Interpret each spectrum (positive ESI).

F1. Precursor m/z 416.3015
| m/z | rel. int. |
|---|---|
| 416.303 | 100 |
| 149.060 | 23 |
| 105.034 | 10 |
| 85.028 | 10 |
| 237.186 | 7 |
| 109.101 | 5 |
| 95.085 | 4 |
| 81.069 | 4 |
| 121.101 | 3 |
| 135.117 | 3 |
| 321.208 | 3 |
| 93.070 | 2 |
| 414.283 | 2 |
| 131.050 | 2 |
Level 3: CAR 15:1;O2 | C22H41NO6 | [M+H]+. Only the carbons, unsaturation and extra oxygens of the chain are known. Elutes at 185 s.
Fragment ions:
- 81.069 C6H9+
- 85.028 C4H5O2+
- 93.070 C7H9+
- 105.034 C7H5O+
- 109.101 C8H13+
- 121.101 C9H13+
- 131.050 C9H7O+
- 135.117 C10H15+
- 149.060 C9H9O2+
- 237.186 C15H25O2+
- 321.208 C19H29O4+ (C3H13NO2 lost)
- 416.303 C22H42NO6+ (precursor)

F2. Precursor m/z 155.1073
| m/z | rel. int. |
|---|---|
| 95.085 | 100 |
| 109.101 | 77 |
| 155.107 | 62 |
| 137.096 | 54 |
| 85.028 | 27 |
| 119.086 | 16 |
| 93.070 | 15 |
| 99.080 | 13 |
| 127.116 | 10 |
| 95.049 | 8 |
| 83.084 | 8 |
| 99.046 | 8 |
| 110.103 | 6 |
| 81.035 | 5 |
Composition C9H15O2+; not identified further. Estimated probability 1.00. Elutes at 193 s.
Fragment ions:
- 93.070 C7H9+ (C2H6O2 lost)
- 95.049 C6H7O+ (C3H8O lost)
- 95.085 C7H11+ (C2H4O2 lost)
- 99.080 C6H11O+ (C3H4O lost)
- 109.101 C8H13+ (CH2O2 lost)
- 119.086 C9H11+ (2 H2O lost)
- 137.096 C9H13O+ (H2O lost)
- 155.107 C9H15O2+ (precursor)

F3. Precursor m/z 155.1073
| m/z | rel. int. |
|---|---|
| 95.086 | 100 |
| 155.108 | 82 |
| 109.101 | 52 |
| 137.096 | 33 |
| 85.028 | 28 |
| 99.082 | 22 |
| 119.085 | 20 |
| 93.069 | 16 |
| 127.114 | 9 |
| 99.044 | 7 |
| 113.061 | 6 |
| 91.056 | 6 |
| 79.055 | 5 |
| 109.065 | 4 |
Composition C9H15O2+; not identified further. Estimated probability 1.00. Elutes at 192 s.
Fragment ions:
- 79.055 C6H7+ (C3H8O2 lost)
- 85.028 C4H5O2+ (C5H10 lost)
- 93.069 C7H9+ (C2H6O2 lost)
- 95.086 C7H11+ (C2H4O2 lost)
- 99.044 C5H7O2+ (C4H8 lost)
- 109.065 C7H9O+ (C2H6O lost)
- 109.101 C8H13+ (CH2O2 lost)
- 119.085 C9H11+ (2 H2O lost)
- 137.096 C9H13O+ (H2O lost)
- 155.108 C9H15O2+ (precursor)

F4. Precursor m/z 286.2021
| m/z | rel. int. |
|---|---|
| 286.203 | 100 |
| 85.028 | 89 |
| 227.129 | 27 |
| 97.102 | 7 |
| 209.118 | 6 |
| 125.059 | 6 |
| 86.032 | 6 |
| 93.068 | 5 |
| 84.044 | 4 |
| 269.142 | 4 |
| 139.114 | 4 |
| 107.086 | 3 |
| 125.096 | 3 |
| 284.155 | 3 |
Level 3: CAR 8:1 | C15H27NO4 | [M+H]+. Double-bond position and branching are not determined. Elutes at 181 s.
Fragment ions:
- 84.044 C4H6NO+
- 85.028 C4H5O2+
- 97.102 C7H13+
- 209.118 C12H17O3+ (C3H11NO lost)
- 227.129 C12H19O4+ (C3H9N lost)
- 286.203 C15H28NO4+ (precursor)

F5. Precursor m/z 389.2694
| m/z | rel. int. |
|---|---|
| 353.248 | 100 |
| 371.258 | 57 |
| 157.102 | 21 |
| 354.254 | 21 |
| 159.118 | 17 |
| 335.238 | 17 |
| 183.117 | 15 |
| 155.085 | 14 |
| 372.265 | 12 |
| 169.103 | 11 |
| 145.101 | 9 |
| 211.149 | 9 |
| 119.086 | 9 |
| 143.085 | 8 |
Composition C24H37O4+; not identified further. Estimated probability 1.00. Elutes at 191 s.
Fragment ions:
- 119.086 C9H11+
- 145.101 C11H13+
- 155.085 C12H11+
- 157.102 C12H13+
- 183.117 C14H15+
- 211.149 C16H19+
- 335.238 C24H31O+ (3 H2O lost)
- 353.248 C24H33O2+ (2 H2O lost)
- 371.258 C24H35O3+ (H2O lost)

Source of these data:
Source: Homo sapiens
Acquired on: maXis
Run details: material: stool; clinical group: rotavirus vaccine non-responder; recent antibiotic use: <1 month; extract: ethanol extraction
Study: CMI - UVA Fecal Metabolomics 10.11.2018
